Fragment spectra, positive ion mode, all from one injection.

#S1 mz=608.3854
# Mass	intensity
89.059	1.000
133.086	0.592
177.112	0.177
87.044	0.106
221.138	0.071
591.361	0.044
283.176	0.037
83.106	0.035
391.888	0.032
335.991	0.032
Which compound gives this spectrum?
Tentative: HO-PEG13-OH (C26H54O14, [M+NH4]+), OCCOCCOCCOCCOCCOCCOCCOCCOCCOCCOCCOCCOCCO, or a close isomer. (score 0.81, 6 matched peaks). It comes off at 6.9 min. Energy setting: 35.
Peak formulas, by exact mass: 87.044 C4H7O2+; 89.059 C4H9O2+; 133.086 C6H13O3+; 177.112 C8H17O4+; 221.138 C10H21O5+

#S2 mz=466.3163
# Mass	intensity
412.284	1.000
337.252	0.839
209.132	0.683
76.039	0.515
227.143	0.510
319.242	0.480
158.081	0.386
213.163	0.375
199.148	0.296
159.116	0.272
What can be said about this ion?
Putatively glycocholic acid (C26H43NO6, [M+H]+): CC(CCC(O)=NCC(=O)O)C1CCC2C3C(O)CC4CC(O)CCC4(C)C3CC(O)C12C. Class: Lipids and lipid-like molecules > Steroids and steroid derivatives. It comes off at 8.3 min. Energy setting: 35.
Peak formulas, by exact mass: 76.039 C2H6NO2+; 158.081 C7H12NO3+; 159.116 C12H15+; 199.148 C15H19+; 209.132 C16H17+; 213.163 C16H21+; 227.143 C16H19O+; 319.242 C24H31+; 337.252 C24H33O+; 412.284 C26H38NO3+

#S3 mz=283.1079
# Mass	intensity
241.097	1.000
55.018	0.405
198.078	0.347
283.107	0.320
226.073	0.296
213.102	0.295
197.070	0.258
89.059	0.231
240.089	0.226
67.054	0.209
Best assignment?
Composition C16H15N2O3+; not identified further. (p = 0.99). It comes off at 7.0 min. Energy setting: 35.
Peak formulas, by exact mass: 55.018 C3H3O+; 67.054 C5H7+; 197.070 C12H9N2O+; 198.078 C12H10N2O+•; 213.102 C13H13N2O+; 226.073 C13H10N2O2+•; 240.089 C14H12N2O2+•; 241.097 C14H13N2O2+; 283.107 C16H15N2O3+ (precursor)

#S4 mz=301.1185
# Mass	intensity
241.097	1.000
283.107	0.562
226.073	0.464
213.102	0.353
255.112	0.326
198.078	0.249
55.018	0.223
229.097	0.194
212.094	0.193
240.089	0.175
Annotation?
Composition C16H17N2O4+; not identified further. (p = 0.91). It comes off at 7.0 min. Energy setting: 35.
Peak formulas, by exact mass: 55.018 C3H3O+; 198.078 C12H10N2O+•; 212.094 C13H12N2O+•; 213.102 C13H13N2O+; 226.073 C13H10N2O2+•; 229.097 C13H13N2O2+; 240.089 C14H12N2O2+•; 241.097 C14H13N2O2+; 255.112 C15H15N2O2+; 283.107 C16H15N2O3+

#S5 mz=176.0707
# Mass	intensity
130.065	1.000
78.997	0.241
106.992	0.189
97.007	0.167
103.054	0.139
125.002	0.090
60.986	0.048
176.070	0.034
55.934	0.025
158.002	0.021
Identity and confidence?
Ion C10H10NO2+, likely [M+H]+ of C10H9NO2; structure open. Likely class: Indoles and derivatives. (p = 0.96). It comes off at 7.4 min. Energy setting: 35.
Peak formulas, by exact mass: 103.054 C8H7+; 130.065 C9H8N+; 176.070 C10H10NO2+ (precursor)
Possible structures for C10H9NO2 [M+H]+ (probability): Indole-3-acetic acid, O=C(O)Cc1c[nH]c2ccccc12 (0.48); none of these (0.52)

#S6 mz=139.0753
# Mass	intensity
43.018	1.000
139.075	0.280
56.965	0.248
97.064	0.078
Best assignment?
Ion C8H11O2+, likely [M+H]+ of C8H10O2; structure open. (p = 0.94). It comes off at 8.2 min. Energy setting: 35.
Peak formulas, by exact mass: 43.018 C2H3O+; 97.064 C6H9O+; 139.075 C8H11O2+ (precursor)
Possible structures for C8H10O2 [M+H]+ (probability): 3-Acetyl-2,5-dimethylfuran, CC(=O)c1cc(C)oc1C (0.36); 2-Acetyl-3,5-dimethylfuran, CC(=O)c1oc(C)cc1C (0.04); 1-(4-methylfuran-2-yl)propan-2-one, CC(=O)Cc1cc(C)co1 (0.03); none of these (0.57)

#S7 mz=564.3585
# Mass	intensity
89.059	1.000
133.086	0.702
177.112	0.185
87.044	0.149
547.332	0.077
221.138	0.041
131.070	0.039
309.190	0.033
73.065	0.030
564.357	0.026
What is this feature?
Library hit: dodecaethylene glycol; C24H50O13; [M+NH4]+; OCCOCCOCCOCCOCCOCCOCCOCCOCCOCCOCCOCCO. Class: Organic oxygen compounds / Organooxygen compounds. It comes off at 6.8 min. Energy setting: 35.
Peak formulas, by exact mass: 73.065 C4H9O+; 87.044 C4H7O2+; 89.059 C4H9O2+; 131.070 C6H11O3+; 133.086 C6H13O3+; 177.112 C8H17O4+; 221.138 C10H21O5+; 309.190 C14H29O7+; 547.332 C24H51O13+; 564.357 C24H54NO13+ (precursor)

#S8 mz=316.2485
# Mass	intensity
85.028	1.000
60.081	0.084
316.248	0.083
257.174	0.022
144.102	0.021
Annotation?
[M+H]+ of CAR 10:0, C17H33NO4; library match, given at the level the spectrum supports. Belongs to acylcarnitine. It comes off at 8.1 min. Energy setting: 35.
Peak formulas, by exact mass: 60.081 C3H10N+; 85.028 C4H5O2+; 144.102 C7H14NO2+; 316.248 C17H34NO4+ (precursor)

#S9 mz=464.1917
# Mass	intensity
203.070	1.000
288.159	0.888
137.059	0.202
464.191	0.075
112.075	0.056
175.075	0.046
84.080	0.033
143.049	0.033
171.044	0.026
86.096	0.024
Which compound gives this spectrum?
Composition C23H30NO9+; not identified further. Likely class: Organooxygen compounds. (p = 1.00). It comes off at 7.6 min. Energy setting: 35.
Peak formulas, by exact mass: 112.075 C6H10NO+; 137.059 C8H9O2+; 175.075 C11H11O2+; 203.070 C12H11O3+; 288.159 C17H22NO3+; 464.191 C23H30NO9+ (precursor)

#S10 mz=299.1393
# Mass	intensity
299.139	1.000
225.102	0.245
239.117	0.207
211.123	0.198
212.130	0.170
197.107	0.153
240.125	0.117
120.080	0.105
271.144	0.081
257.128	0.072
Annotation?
Ion C17H19N2O3+, likely [M+H]+ of C17H18N2O3; structure open. (p = 0.77). It comes off at 8.0 min. Energy setting: 35.
Peak formulas, by exact mass: 120.080 C8H10N+; 197.107 C13H13N2+; 211.123 C14H15N2+; 212.130 C14H16N2+•; 225.102 C14H13N2O+; 239.117 C15H15N2O+; 240.125 C15H16N2O+•; 257.128 C15H17N2O2+; 271.144 C16H19N2O2+; 299.139 C17H19N2O3+ (precursor)

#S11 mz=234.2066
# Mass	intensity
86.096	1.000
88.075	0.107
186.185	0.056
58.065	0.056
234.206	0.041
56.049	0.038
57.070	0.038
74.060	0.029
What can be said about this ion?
Tentative composition C12H28NO3+. (p = 0.87). It comes off at 7.3 min. Energy setting: 35.
Peak formulas, by exact mass: 58.065 C3H8N+; 86.096 C5H12N+; 88.075 C4H10NO+; 186.185 C11H24NO+; 234.206 C12H28NO3+ (precursor)

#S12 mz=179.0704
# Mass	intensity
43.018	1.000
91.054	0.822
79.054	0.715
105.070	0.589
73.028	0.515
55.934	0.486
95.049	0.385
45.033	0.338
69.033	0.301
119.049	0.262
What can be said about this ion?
Composition C10H11O3+; not identified further. May be an in-source fragment. (p = 0.98). It comes off at 7.1 min. Energy setting: 35.
Peak formulas, by exact mass: 43.018 C2H3O+; 45.033 C2H5O+; 69.033 C4H5O+; 73.028 C3H5O2+; 79.054 C6H7+; 91.054 C7H7+; 95.049 C6H7O+; 105.070 C8H9+; 119.049 C8H7O+

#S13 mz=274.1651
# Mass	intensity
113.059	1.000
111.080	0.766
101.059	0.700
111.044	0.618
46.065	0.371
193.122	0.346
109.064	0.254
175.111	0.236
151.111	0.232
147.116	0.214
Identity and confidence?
Composition C13H24NO5+; not identified further. (p = 0.95). It comes off at 7.3 min. Energy setting: 35.
Peak formulas, by exact mass: 101.059 C5H9O2+; 109.064 C7H9O+; 111.044 C6H7O2+; 111.080 C7H11O+; 113.059 C6H9O2+; 147.116 C11H15+; 151.111 C10H15O+; 175.111 C12H15O+; 193.122 C12H17O2+

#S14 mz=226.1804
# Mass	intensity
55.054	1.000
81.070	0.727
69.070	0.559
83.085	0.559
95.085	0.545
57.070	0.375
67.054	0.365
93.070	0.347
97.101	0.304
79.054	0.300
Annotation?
Composition C13H24NO2+; not identified further. (p = 1.00). It comes off at 8.2 min. Energy setting: 35.
Peak formulas, by exact mass: 55.054 C4H7+; 57.070 C4H9+; 67.054 C5H7+; 69.070 C5H9+; 79.054 C6H7+; 81.070 C6H9+; 83.085 C6H11+; 93.070 C7H9+; 95.085 C7H11+; 97.101 C7H13+

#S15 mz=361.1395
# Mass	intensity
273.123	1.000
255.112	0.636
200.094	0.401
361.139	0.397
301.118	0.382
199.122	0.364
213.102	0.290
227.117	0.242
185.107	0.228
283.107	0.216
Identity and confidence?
Ion C18H21N2O6+, likely [M+H]+ of C18H20N2O6; structure open. (p = 0.93). It comes off at 7.1 min. Energy setting: 35.
Peak formulas, by exact mass: 185.107 C12H13N2+; 199.122 C13H15N2+; 200.094 C12H12N2O+•; 213.102 C13H13N2O+; 227.117 C14H15N2O+; 255.112 C15H15N2O2+; 273.123 C15H17N2O3+; 283.107 C16H15N2O3+; 301.118 C16H17N2O4+; 361.139 C18H21N2O6+ (precursor)
Possible structures for C18H20N2O6 [M+H]+ (probability): CC1=C(CCC(=O)O)C(=Cc2[nH]c(C=O)c(C)c2CCC(=O)O)NC1=O (in silico) (0.09); Cc1c(-c2[nH]c(C=O)c(CCC(=O)O)c2C)[nH]c(C=O)c1CCC(=O)O (in silico) (0.03); Cc1c(C=O)[nH]c(-c2[nH]c(C=O)c(C)c2CCC(=O)O)c1CCC(=O)O (in silico) (0.03); none of these (0.85)

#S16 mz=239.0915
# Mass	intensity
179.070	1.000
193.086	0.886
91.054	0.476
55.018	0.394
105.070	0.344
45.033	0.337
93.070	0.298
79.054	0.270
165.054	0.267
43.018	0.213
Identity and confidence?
Ion C12H15O5+, likely [M+H]+ of C12H14O5; structure open. (p = 0.76). It comes off at 7.0 min. Energy setting: 35.
Peak formulas, by exact mass: 43.018 C2H3O+; 45.033 C2H5O+; 55.018 C3H3O+; 79.054 C6H7+; 91.054 C7H7+; 93.070 C7H9+; 105.070 C8H9+; 165.054 C9H9O3+; 179.070 C10H11O3+; 193.086 C11H13O3+
Possible structures for C12H14O5 [M+H]+ (probability): 3-carboxy-4-methyl-5-propylene-2-furanpropanoic acid, CC=Cc1oc(CCC(=O)O)c(C(=O)O)c1C (0.40); 3,4-dimethyl-5-carboxyethyl-2-furanacrylic acid, Cc1c(C=CC(=O)O)oc(CCC(=O)O)c1C (0.05); none of these (0.55)

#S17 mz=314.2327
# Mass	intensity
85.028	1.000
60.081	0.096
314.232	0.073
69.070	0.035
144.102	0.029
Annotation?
Lipid: CAR 10:1 (C17H31NO4, [M+H]+). It comes off at 8.0 min. Energy setting: 35.
Peak formulas, by exact mass: 60.081 C3H10N+; 85.028 C4H5O2+; 314.232 C17H32NO4+ (precursor)

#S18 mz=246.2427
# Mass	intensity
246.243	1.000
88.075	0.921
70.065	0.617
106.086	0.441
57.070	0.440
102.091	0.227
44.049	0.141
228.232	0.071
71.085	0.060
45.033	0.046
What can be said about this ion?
Composition C14H32NO2+; not identified further. (p = 1.00). It comes off at 7.8 min. Energy setting: 35.
Peak formulas, by exact mass: 45.033 C2H5O+; 57.070 C4H9+; 71.085 C5H11+; 228.232 C14H30NO+; 246.243 C14H32NO2+ (precursor)

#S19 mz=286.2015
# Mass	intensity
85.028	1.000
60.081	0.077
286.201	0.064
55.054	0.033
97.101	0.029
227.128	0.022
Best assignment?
Composition C15H28NO4+; not identified further. Likely class: Fatty Acyls. (p = 1.00). It comes off at 7.1 min. Energy setting: 35.
Peak formulas, by exact mass: 60.081 C3H10N+; 85.028 C4H5O2+; 286.201 C15H28NO4+ (precursor)

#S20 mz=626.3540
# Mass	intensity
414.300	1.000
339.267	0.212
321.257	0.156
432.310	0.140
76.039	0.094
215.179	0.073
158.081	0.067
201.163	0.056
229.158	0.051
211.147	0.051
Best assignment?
Ion C32H52NO11+, likely [M+H]+ of C32H51NO11; structure open. Likely class: Steroids and steroid derivatives. (p = 0.95). It comes off at 8.3 min. Energy setting: 35.
Peak formulas, by exact mass: 76.039 C2H6NO2+; 158.081 C7H12NO3+; 201.163 C15H21+; 211.147 C16H19+; 215.179 C16H23+; 229.158 C16H21O+; 321.257 C24H33+; 339.267 C24H35O+; 414.300 C26H40NO3+; 432.310 C26H42NO4+
Possible structures for C32H51NO11 [M+H]+ (probability): Glycochenodeoxycholic acid 3-glucuronide, CC(CCC(=O)NCC(=O)O)C1CCC2C3C(O)CC4CC(OC5OC(C(=O)O)C(O)C(O)C5O)CCC4(C)C3CCC12C (0.17); CC(CCC(=O)NCC(=O)O)C1CCC2C3CCC4CC(OC5OC(C(=O)O)C(O)C(O)C5O)CCC4(C)C3CC(O)C12C (in silico) (0.12); none of these (0.71)

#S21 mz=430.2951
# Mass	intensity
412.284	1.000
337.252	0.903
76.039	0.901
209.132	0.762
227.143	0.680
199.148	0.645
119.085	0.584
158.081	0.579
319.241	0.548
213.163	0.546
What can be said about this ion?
Composition C26H40NO4+; not identified further. Likely class: Steroids and steroid derivatives. (p = 1.00). It comes off at 8.3 min. Energy setting: 35.
Peak formulas, by exact mass: 76.039 C2H6NO2+; 119.085 C9H11+; 158.081 C7H12NO3+; 199.148 C15H19+; 209.132 C16H17+; 213.163 C16H21+; 227.143 C16H19O+; 319.241 C24H31+; 337.252 C24H33O+; 412.284 C26H38NO3+

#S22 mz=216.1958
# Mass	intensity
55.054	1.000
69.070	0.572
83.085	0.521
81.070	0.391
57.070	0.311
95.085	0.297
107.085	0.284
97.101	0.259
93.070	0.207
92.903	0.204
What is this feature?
Composition C12H26NO2+; not identified further. (p = 1.00). It comes off at 8.0 min. Energy setting: 35.
Peak formulas, by exact mass: 55.054 C4H7+; 57.070 C4H9+; 69.070 C5H9+; 81.070 C6H9+; 83.085 C6H11+; 93.070 C7H9+; 95.085 C7H11+; 97.101 C7H13+; 107.085 C8H11+

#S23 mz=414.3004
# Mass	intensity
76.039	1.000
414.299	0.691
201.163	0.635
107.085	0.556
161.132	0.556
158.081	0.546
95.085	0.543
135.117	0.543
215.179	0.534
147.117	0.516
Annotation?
Composition C26H40NO3+; not identified further. Likely class: Steroids and steroid derivatives. (p = 1.00). It comes off at 8.3 min. Energy setting: 35.
Peak formulas, by exact mass: 76.039 C2H6NO2+; 95.085 C7H11+; 107.085 C8H11+; 135.117 C10H15+; 147.117 C11H15+; 158.081 C7H12NO3+; 161.132 C12H17+; 201.163 C15H21+; 215.179 C16H23+; 414.299 C26H40NO3+ (precursor)

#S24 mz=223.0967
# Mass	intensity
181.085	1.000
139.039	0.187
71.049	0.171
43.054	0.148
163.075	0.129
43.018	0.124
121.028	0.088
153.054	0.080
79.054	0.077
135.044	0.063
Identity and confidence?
Composition C12H15O4+; not identified further. Likely class: Fatty Acyls. (p = 1.00). It comes off at 8.4 min. Energy setting: 35.
Peak formulas, by exact mass: 43.018 C2H3O+; 43.054 C3H7+; 71.049 C4H7O+; 79.054 C6H7+; 121.028 C7H5O2+; 135.044 C8H7O2+; 139.039 C7H7O3+; 153.054 C8H9O3+; 163.075 C10H11O2+; 181.085 C10H13O3+

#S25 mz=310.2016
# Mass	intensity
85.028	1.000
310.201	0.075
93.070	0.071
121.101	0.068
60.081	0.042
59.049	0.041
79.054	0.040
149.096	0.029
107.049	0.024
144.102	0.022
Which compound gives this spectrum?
Lipid: CAR 10:3 (C17H27NO4, [M+H]+). The chain is known only by its carbons and double bonds. It comes off at 7.5 min. Energy setting: 35.
Peak formulas, by exact mass: 59.049 C3H7O+; 60.081 C3H10N+; 79.054 C6H7+; 85.028 C4H5O2+; 93.070 C7H9+; 121.101 C9H13+; 310.201 C17H28NO4+ (precursor)

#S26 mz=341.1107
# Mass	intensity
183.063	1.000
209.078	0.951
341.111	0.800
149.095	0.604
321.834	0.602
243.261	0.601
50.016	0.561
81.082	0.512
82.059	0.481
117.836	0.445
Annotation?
Composition C16H18N2NaO5+; not identified further. This ion alone may not settle the call. (p = 0.97). It comes off at 7.2 min. Energy setting: 35.
Peak formulas, by exact mass: 50.016 C4H2+•; 149.095 C10H13O+; 183.063 C7H12NaO4+; 209.078 C9H14NaO4+; 341.111 C16H18N2NaO5+ (precursor)

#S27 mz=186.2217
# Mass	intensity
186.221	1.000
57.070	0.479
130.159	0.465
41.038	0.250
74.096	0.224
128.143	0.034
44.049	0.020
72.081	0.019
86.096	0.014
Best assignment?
Putatively Tributylamine (C12H27N, [M+H]+): C(CCC)N(CCCC)CCCC. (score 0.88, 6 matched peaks). It comes off at 7.3 min. Energy setting: 35.
Peak formulas, by exact mass: 57.070 C4H9+; 72.081 C4H10N+; 74.096 C4H12N+; 86.096 C5H12N+; 128.143 C8H18N+; 130.159 C8H20N+; 186.221 C12H28N+ (precursor)

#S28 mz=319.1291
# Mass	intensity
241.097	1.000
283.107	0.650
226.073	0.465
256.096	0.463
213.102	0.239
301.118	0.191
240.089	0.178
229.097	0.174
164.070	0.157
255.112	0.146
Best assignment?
Ion C16H19N2O5+, likely [M+H]+ of C16H18N2O5; structure open. (p = 0.90). It comes off at 7.0 min. Energy setting: 35.
Peak formulas, by exact mass: 164.070 C9H10NO2+; 213.102 C13H13N2O+; 226.073 C13H10N2O2+•; 229.097 C13H13N2O2+; 240.089 C14H12N2O2+•; 241.097 C14H13N2O2+; 255.112 C15H15N2O2+; 256.096 C15H14NO3+; 283.107 C16H15N2O3+; 301.118 C16H17N2O4+
Possible structures for C16H18N2O5 [M+H]+ (probability): C=CC1=C(C)C(O)(C=C2NC(=O)C(CCC(=O)O)=C2C)NC1=O (0.09); C=CC1=C(C)C(=O)NC1(O)C=C1NC(=O)C(CCC(=O)O)=C1C (0.08); C=CC1=C(C)C(=O)NC1=CC1(O)NC(=O)C(CCC(=O)O)=C1C (0.05); none of these (0.78)

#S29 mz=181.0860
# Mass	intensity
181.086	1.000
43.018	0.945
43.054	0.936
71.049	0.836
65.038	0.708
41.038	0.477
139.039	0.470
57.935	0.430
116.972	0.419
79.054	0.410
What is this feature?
Composition C10H13O3+; not identified further. May be an in-source fragment. (p = 1.00). It comes off at 8.3 min. Energy setting: 35.
Peak formulas, by exact mass: 41.038 C3H5+; 43.018 C2H3O+; 43.054 C3H7+; 65.038 C5H5+; 71.049 C4H7O+; 79.054 C6H7+; 139.039 C7H7O3+; 181.086 C10H13O3+ (precursor)

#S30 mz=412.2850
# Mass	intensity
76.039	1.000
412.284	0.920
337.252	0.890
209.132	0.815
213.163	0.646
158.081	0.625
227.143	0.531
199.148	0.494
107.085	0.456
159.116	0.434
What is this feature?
Composition C26H38NO3+; not identified further. Likely class: Steroids and steroid derivatives. (p = 0.99). It comes off at 8.3 min. Energy setting: 35.
Peak formulas, by exact mass: 76.039 C2H6NO2+; 107.085 C8H11+; 158.081 C7H12NO3+; 159.116 C12H15+; 199.148 C15H19+; 209.132 C16H17+; 213.163 C16H21+; 227.143 C16H19O+; 337.252 C24H33O+; 412.284 C26H38NO3+ (precursor)

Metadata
Organism: Homo sapiens
Instrument: Thermo Orbitrap Fusion Lumos Tribrid
Study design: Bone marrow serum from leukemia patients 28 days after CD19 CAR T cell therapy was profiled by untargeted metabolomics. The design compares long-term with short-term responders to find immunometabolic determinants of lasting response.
Treatment: CD19 CAR T cell therapy
Clinical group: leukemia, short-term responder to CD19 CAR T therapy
Method: reversed-phase positive
Material: bone marrow serum
Time: day 28 after CAR T infusion
Study: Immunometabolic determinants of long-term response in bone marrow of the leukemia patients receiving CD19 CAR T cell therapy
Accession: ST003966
